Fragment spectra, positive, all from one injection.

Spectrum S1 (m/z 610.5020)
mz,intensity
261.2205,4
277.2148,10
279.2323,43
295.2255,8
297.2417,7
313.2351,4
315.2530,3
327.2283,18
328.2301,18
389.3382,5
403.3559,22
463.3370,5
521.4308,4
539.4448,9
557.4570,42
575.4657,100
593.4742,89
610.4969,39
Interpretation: C36H68NO6+; most likely C36H64O6 as [M+NH4]+. No structure assigned. Estimated probability 0.97. RT 143 s.
Peak formulas, by exact mass: m/z 610.4969 C36H68NO6+ precursor | m/z 593.4742 C36H65O6+ (loss of NH3) | m/z 575.4657 C36H63O5+ (loss of H2O + NH3) | m/z 557.4570 C36H61O4+ (loss of 2 H2O + NH3) | m/z 539.4448 C36H59O3+ (loss of H9NO3) | m/z 403.3559 C27H47O2+ | m/z 389.3382 C26H45O2+ | m/z 297.2417 C18H33O3+ | m/z 295.2255 C18H31O3+ | m/z 279.2323 C18H31O2+ | m/z 277.2148 C18H29O2+

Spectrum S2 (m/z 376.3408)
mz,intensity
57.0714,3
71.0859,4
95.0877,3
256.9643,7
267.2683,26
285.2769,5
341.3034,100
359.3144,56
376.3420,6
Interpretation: C21H46NO4+; most likely C21H42O4 as [M+NH4]+. No structure assigned. Class: Glycerolipids. Estimated probability 1.00. RT 221 s.
Peak formulas, by exact mass: m/z 376.3420 C21H46NO4+ precursor | m/z 359.3144 C21H43O4+ (loss of NH3) | m/z 341.3034 C21H41O3+ (loss of H2O + NH3) | m/z 285.2769 C18H37O2+ (loss of C3H9NO2) | m/z 267.2683 C18H35O+ (loss of C3H11NO3) | m/z 71.0859 C5H11+

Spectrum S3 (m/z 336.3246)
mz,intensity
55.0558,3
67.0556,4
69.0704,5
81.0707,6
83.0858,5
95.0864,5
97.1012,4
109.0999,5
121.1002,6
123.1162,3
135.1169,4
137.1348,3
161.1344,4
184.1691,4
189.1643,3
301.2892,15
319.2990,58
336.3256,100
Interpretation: The ion is C22H42NO+. Estimated probability 0.98. RT 231 s.
Peak formulas, by exact mass: m/z 336.3256 C22H42NO+ precursor | m/z 319.2990 C22H39O+ (loss of NH3) | m/z 301.2892 C22H37+ (loss of H2O + NH3) | m/z 184.1691 C11H22NO+ (loss of C11H20) | m/z 135.1169 C10H15+ | m/z 123.1162 C9H15+ | m/z 121.1002 C9H13+ | m/z 97.1012 C7H13+ | m/z 95.0864 C7H11+ | m/z 83.0858 C6H11+ | m/z 81.0707 C6H9+ | m/z 69.0704 C5H9+

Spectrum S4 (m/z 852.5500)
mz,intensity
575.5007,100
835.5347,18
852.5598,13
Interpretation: C43H83NO13P+; most likely C43H79O13P as [M+NH4]+. No structure assigned. Class: Glycerophospholipids. Estimated probability 0.97. RT 308 s.
Peak formulas, by exact mass: m/z 852.5598 C43H83NO13P+ precursor | m/z 835.5347 C43H80O13P+ (loss of NH3) | m/z 575.5007 C37H67O4+

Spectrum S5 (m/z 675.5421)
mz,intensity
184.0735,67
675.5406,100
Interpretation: C37H76N2O6P+; most likely C37H75N2O6P as [M+H]+. No structure assigned. Class: Sphingolipids. Estimated probability 0.98. RT 322 s.
Peak formulas, by exact mass: m/z 675.5406 C37H76N2O6P+ precursor | m/z 184.0735 C5H15NO4P+

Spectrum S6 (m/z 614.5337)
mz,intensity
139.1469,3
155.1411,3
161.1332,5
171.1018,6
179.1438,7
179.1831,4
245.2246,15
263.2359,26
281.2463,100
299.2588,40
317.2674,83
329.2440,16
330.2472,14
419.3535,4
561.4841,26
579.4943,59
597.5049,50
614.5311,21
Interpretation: C36H72NO6+; most likely C36H68O6 as [M+NH4]+. No structure assigned. Estimated probability 0.89. RT 191 s.
Peak formulas, by exact mass: m/z 614.5311 C36H72NO6+ precursor | m/z 597.5049 C36H69O6+ (loss of NH3) | m/z 579.4943 C36H67O5+ (loss of H2O + NH3) | m/z 561.4841 C36H65O4+ (loss of 2 H2O + NH3) | m/z 317.2674 C18H37O4+ | m/z 299.2588 C18H35O3+ | m/z 281.2463 C18H33O2+ | m/z 263.2359 C18H31O+ | m/z 245.2246 C18H29+ | m/z 179.1438 C12H19O+ | m/z 171.1018 C9H15O3+ | m/z 161.1332 C12H17+

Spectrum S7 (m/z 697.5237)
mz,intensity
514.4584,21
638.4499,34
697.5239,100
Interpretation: Lipid SM 32:1;O2 (C37H75N2O6P, [M+Na]+); chains and positions are not fixed. Estimated probability 0.96. RT 315 s.
Peak formulas, by exact mass: m/z 697.5239 C37H75N2NaO6P+ precursor | m/z 638.4499 C34H66NNaO6P+ (loss of C3H9N)

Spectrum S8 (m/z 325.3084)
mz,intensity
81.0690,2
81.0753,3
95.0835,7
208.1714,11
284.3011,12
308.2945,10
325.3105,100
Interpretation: Unassigned. RT 182 s.

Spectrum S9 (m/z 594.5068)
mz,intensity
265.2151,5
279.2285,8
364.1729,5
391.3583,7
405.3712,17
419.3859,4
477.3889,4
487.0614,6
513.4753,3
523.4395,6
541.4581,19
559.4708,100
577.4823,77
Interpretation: C36H68NO5+; most likely C36H64O5 as [M+NH4]+. No structure assigned. Estimated probability 0.86. RT 191 s.
Peak formulas, by exact mass: m/z 577.4823 C36H65O5+ (loss of NH3) | m/z 559.4708 C36H63O4+ (loss of H2O + NH3) | m/z 541.4581 C36H61O3+ (loss of 2 H2O + NH3) | m/z 419.3859 C28H51O2+ (loss of C8H17NO3) | m/z 405.3712 C27H49O2+ (loss of C9H19NO3) | m/z 391.3583 C26H47O2+ | m/z 265.2151 C17H29O2+

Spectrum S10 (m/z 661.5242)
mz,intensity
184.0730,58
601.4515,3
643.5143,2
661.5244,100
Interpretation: SM 31:1;O2, C36H73N2O6P, [M+H]+; sphingomyelin by its class-specific fragments. Sum composition; the individual chains are not resolved. RT 292 s.
Peak formulas, by exact mass: m/z 661.5244 C36H74N2O6P+ precursor | m/z 184.0730 C5H15NO4P+

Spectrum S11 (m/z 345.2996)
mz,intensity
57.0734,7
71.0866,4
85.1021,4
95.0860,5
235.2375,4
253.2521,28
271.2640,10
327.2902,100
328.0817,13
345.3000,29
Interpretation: The ion is C20H41O4+. Class: Glycerolipids. Estimated probability 1.00. RT 187 s.
Peak formulas, by exact mass: m/z 345.3000 C20H41O4+ precursor | m/z 327.2902 C20H39O3+ (loss of H2O) | m/z 271.2640 C17H35O2+ (loss of C3H6O2) | m/z 253.2521 C17H33O+ (loss of C3H8O3) | m/z 95.0860 C7H11+ | m/z 71.0866 C5H11+

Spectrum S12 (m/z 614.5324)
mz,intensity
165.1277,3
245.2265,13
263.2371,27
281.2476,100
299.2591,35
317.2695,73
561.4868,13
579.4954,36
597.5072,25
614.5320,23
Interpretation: C36H72NO6+; most likely C36H68O6 as [M+NH4]+. No structure assigned. Estimated probability 0.91. RT 167 s.
Peak formulas, by exact mass: m/z 614.5320 C36H72NO6+ precursor | m/z 597.5072 C36H69O6+ (loss of NH3) | m/z 579.4954 C36H67O5+ (loss of H2O + NH3) | m/z 561.4868 C36H65O4+ (loss of 2 H2O + NH3) | m/z 317.2695 C18H37O4+ | m/z 299.2591 C18H35O3+ | m/z 281.2476 C18H33O2+ | m/z 263.2371 C18H31O+ | m/z 245.2265 C18H29+

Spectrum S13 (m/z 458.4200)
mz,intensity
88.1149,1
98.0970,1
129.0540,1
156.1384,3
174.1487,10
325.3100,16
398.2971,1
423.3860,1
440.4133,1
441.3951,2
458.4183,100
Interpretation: The ion is C27H56NO4+. Class: Fatty Acyls. Estimated probability 0.99. RT 305 s.
Peak formulas, by exact mass: m/z 458.4183 C27H56NO4+ precursor | m/z 441.3951 C27H53O4+ (loss of NH3) | m/z 325.3100 C21H41O2+ (loss of C6H15NO2) | m/z 174.1487 C9H20NO2+ | m/z 156.1384 C9H18NO+ | m/z 98.0970 C6H12N+

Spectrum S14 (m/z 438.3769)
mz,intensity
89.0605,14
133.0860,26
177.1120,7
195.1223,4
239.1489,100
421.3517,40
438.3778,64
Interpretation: C23H52NO6+; most likely C23H48O6 as [M+NH4]+. No structure assigned. Class: Organooxygen compounds. Estimated probability 0.98. RT 126 s.
Peak formulas, by exact mass: m/z 438.3778 C23H52NO6+ precursor | m/z 421.3517 C23H49O6+ (loss of NH3) | m/z 239.1489 C10H23O6+ (loss of C13H29N)
Structure candidates for C23H48O6 [M+NH4]+, most likely first: 2-[2-[2-[2-(2-tridecoxyethoxy)ethoxy]ethoxy]ethoxy]ethanol, CCCCCCCCCCCCCOCCOCCOCCOCCOCCO: 0.20 | CCCCCCCCCCCC(C)OCCOCCOCCOCCOCCO (in silico): 0.08 | CC(C)CC(C)CCCC(C)CCOCCOCCOCCOCCOCCO: 0.03 | other: 0.69

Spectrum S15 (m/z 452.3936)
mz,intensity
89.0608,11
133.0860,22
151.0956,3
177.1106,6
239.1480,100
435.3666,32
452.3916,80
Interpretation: C24H54NO6+; most likely C24H50O6 as [M+NH4]+. No structure assigned. Class: Organooxygen compounds. Estimated probability 0.98. RT 147 s.
Peak formulas, by exact mass: m/z 452.3916 C24H54NO6+ precursor | m/z 435.3666 C24H51O6+ (loss of NH3) | m/z 239.1480 C10H23O6+
Structure candidates for C24H50O6 [M+NH4]+, most likely first: CCCCCCCCCCCCCCOCCOCCOCCOCCOCCO: 0.43 | CCCCCCCCCCCCC(C)OCCOCCOCCOCCOCCO (in silico): 0.05 | other: 0.52

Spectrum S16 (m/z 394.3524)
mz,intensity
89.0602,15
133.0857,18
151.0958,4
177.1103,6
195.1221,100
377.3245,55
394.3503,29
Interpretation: C21H48NO5+; most likely C21H44O5 as [M+NH4]+. No structure assigned. Class: Organooxygen compounds. Estimated probability 0.95. RT 128 s.
Peak formulas, by exact mass: m/z 394.3503 C21H48NO5+ precursor | m/z 377.3245 C21H45O5+ (loss of NH3) | m/z 195.1221 C8H19O5+ (loss of C13H29N)
Structure candidates for C21H44O5 [M+NH4]+, most likely first: 2-[2-[2-(2-tridecoxyethoxy)ethoxy]ethoxy]ethanol, CCCCCCCCCCCCCOCCOCCOCCOCCO: 0.26 | 2-[2-[2-[2-(11-methyldodecoxy)ethoxy]ethoxy]ethoxy]ethanol, CC(C)CCCCCCCCCCOCCOCCOCCOCCO: 0.03 | other: 0.71

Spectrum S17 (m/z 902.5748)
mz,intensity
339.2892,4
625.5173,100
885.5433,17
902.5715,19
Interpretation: C47H85NO13P+; most likely C47H81O13P as [M+NH4]+. No structure assigned. Class: Glycerophospholipids. Estimated probability 1.00. RT 318 s.
Peak formulas, by exact mass: m/z 902.5715 C47H85NO13P+ precursor | m/z 885.5433 C47H82O13P+ (loss of NH3)

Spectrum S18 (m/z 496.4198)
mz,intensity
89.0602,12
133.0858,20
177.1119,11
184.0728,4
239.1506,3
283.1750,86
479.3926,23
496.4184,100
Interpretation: C26H58NO7+; most likely C26H54O7 as [M+NH4]+. No structure assigned. Class: Organooxygen compounds. Estimated probability 0.99. RT 147 s.
Peak formulas, by exact mass: m/z 496.4184 C26H58NO7+ precursor | m/z 479.3926 C26H55O7+ (loss of NH3) | m/z 283.1750 C12H27O7+
Structure candidates for C26H54O7 [M+NH4]+, most likely first: 3,6,9,12,15,18-Hexaoxadotriacontan-1-ol, CCCCCCCCCCCCCCOCCOCCOCCOCCOCCOCCO: 0.30 | CCCCCCCCCCCCC(C)OCCOCCOCCOCCOCCOCCO (in silico): 0.07 | other: 0.63

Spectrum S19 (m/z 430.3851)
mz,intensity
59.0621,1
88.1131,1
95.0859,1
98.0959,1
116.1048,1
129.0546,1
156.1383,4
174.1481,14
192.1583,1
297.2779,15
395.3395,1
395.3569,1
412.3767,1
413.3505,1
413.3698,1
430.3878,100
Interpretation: C25H52NO4+; most likely C25H51NO4 as [M+H]+. No structure assigned. Class: Fatty Acyls. Estimated probability 0.97. RT 249 s.
Peak formulas, by exact mass: m/z 430.3878 C25H52NO4+ precursor | m/z 412.3767 C25H50NO3+ (loss of H2O) | m/z 297.2779 C19H37O2+ (loss of C6H15NO2) | m/z 192.1583 C9H22NO3+ | m/z 174.1481 C9H20NO2+ | m/z 156.1383 C9H18NO+ | m/z 129.0546 C6H9O3+ | m/z 98.0959 C6H12N+
Structure candidates for C25H51NO4 [M+H]+, most likely first: CCCCCCCCCCCCCCCC(=O)OC(C)CN(CC(C)O)CC(C)O (in silico): 0.17 | other: 0.83

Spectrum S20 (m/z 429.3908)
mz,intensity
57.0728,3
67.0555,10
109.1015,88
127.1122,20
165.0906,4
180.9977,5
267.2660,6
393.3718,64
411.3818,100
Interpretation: C26H53O4+; most likely C26H52O4 as [M+H]+. No structure assigned. Class: Fatty Acyls. Estimated probability 1.00. RT 275 s.
Peak formulas, by exact mass: m/z 411.3818 C26H51O3+ (loss of H2O) | m/z 393.3718 C26H49O2+ (loss of 2 H2O) | m/z 267.2660 C18H35O+ (loss of C8H18O3) | m/z 127.1122 C8H15O+ | m/z 109.1015 C8H13+

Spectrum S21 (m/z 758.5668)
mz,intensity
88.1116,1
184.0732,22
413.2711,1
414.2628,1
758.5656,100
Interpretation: Level 3: PC 34:2 | C42H80NO8P | [M+H]+. Sum composition; the individual chains are not resolved. RT 222 s.
Peak formulas, by exact mass: m/z 758.5656 C42H81NO8P+ precursor | m/z 184.0732 C5H15NO4P+ | m/z 88.1116 C5H14N+

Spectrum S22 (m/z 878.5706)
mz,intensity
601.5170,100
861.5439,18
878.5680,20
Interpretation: Lipid: PI 36:3 (C45H81O13P, [M+NH4]+). RT 313 s.
Peak formulas, by exact mass: m/z 878.5680 C45H85NO13P+ precursor | m/z 861.5439 C45H82O13P+ (loss of NH3) | m/z 601.5170 C39H69O4+

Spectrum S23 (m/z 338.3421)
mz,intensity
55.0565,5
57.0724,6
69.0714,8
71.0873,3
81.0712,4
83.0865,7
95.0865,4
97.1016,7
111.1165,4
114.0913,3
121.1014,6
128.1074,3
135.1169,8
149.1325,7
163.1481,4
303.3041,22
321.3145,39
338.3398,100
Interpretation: The ion is C22H44NO+. Class: Fatty Acyls. Estimated probability 1.00. RT 268 s.
Peak formulas, by exact mass: m/z 338.3398 C22H44NO+ precursor | m/z 321.3145 C22H41O+ (loss of NH3) | m/z 303.3041 C22H39+ (loss of H2O + NH3) | m/z 163.1481 C12H19+ (loss of C10H25NO) | m/z 149.1325 C11H17+ (loss of C11H27NO) | m/z 135.1169 C10H15+ | m/z 128.1074 C7H14NO+ | m/z 121.1014 C9H13+ | m/z 114.0913 C6H12NO+ | m/z 111.1165 C8H15+ | m/z 97.1016 C7H13+ | m/z 95.0865 C7H11+ | m/z 83.0865 C6H11+

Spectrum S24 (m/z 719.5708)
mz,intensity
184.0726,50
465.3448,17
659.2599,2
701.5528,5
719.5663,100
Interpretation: C39H80N2O7P+; most likely C39H79N2O7P as [M+H]+. No structure assigned. Estimated probability 0.92. RT 295 s.
Peak formulas, by exact mass: m/z 719.5663 C39H80N2O7P+ precursor | m/z 465.3448 C23H50N2O5P+ | m/z 184.0726 C5H15NO4P+

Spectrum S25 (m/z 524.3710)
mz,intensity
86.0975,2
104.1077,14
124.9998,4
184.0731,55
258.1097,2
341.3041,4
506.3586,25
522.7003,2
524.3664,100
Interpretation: Lipid: LPC 18:0 (C26H54NO7P, [M+H]+). The spectrum gives chain length, not branching or attachment site. RT 147 s.
Peak formulas, by exact mass: m/z 524.3664 C26H55NO7P+ precursor | m/z 506.3586 C26H53NO6P+ (loss of H2O) | m/z 341.3041 C21H41O3+ (loss of C5H14NO4P) | m/z 184.0731 C5H15NO4P+ | m/z 124.9998 C2H6O4P+ | m/z 104.1077 C5H14NO+

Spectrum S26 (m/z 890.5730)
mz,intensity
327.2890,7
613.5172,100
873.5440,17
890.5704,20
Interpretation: C46H85NO13P+; most likely C46H81O13P as [M+NH4]+. No structure assigned. Class: Glycerophospholipids. Estimated probability 0.99. RT 326 s.
Peak formulas, by exact mass: m/z 890.5704 C46H85NO13P+ precursor | m/z 873.5440 C46H82O13P+ (loss of NH3) | m/z 613.5172 C40H69O4+ | m/z 327.2890 C20H39O3+

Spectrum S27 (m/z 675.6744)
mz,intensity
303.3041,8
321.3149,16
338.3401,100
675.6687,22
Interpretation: The ion is C44H87N2O2+. Class: Fatty Acyls. Estimated probability 0.98. RT 269 s.
Peak formulas, by exact mass: m/z 675.6687 C44H87N2O2+ precursor | m/z 338.3401 C22H44NO+ | m/z 321.3149 C22H41O+ | m/z 303.3041 C22H39+

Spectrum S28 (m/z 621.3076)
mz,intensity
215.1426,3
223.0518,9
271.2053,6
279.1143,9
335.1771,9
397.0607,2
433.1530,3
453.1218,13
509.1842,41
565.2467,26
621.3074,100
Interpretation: C33H51O7P2+; most likely C33H50O7P2 as [M+H]+. No structure assigned. Class: Benzene and substituted derivatives. Estimated probability 0.95. RT 291 s.
Peak formulas, by exact mass: m/z 621.3074 C33H51O7P2+ precursor | m/z 565.2467 C29H43O7P2+ (loss of C4H8) | m/z 509.1842 C25H35O7P2+ (loss of C8H16) | m/z 453.1218 C21H27O7P2+ (loss of C12H24) | m/z 433.1530 C19H31O7P2+ (loss of C14H20) | m/z 397.0607 C17H19O7P2+ | m/z 279.1143 C15H20O3P+ | m/z 271.2053 C19H27O+ | m/z 223.0518 C11H12O3P+ | m/z 215.1426 C15H19O+
Structure candidates for C33H50O7P2 [M+H]+, most likely first: CC(C)(C)c1ccc(OP2OCC3(CO2)COP(=O)(Oc2ccc(C(C)(C)C)cc2C(C)(C)C)OC3)c(C(C)(C)C)c1: 0.30 | CC(C)(C)c1ccc(OP2(=O)OCC3(CO2)COP(=O)(c2ccc(C(C)(C)C)cc2C(C)(C)C)OC3)c(C(C)(C)C)c1 (in silico): 0.04 | other: 0.66

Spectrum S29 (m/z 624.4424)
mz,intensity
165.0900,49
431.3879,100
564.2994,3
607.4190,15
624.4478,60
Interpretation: C35H62NO8+; most likely C35H58O8 as [M+NH4]+. No structure assigned. Class: Prenol lipids. Estimated probability 1.00. RT 183 s.
Peak formulas, by exact mass: m/z 624.4478 C35H62NO8+ precursor | m/z 607.4190 C35H59O8+ (loss of NH3) | m/z 431.3879 C29H51O2+ (loss of C6H11NO6) | m/z 165.0900 C10H13O2+
Structure candidates for C35H58O8 [M+NH4]+, most likely first: Cc1c(C)c2c(c(C)c1OC1OC(C(=O)O)C(O)C(O)C1O)CCC(C)(CCCC(C)CCCC(C)CCCC(C)C)O2 (in silico): 0.23 | other: 0.77

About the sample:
Study design: Lipidomics of retinal exudates in Coats disease, comparing subretinal fluid and cyst/blood-derived material with plasma from patients and a control. Pooled plasma, lipid standards and experiment pools serve as quality and reference samples.
Run type: pooled QC
Method: positive mode
Dataset: Metabolomics Workbench ST000669 - GNPS - Characterization of Retinal Exudates in Coats Disease - lipid profile
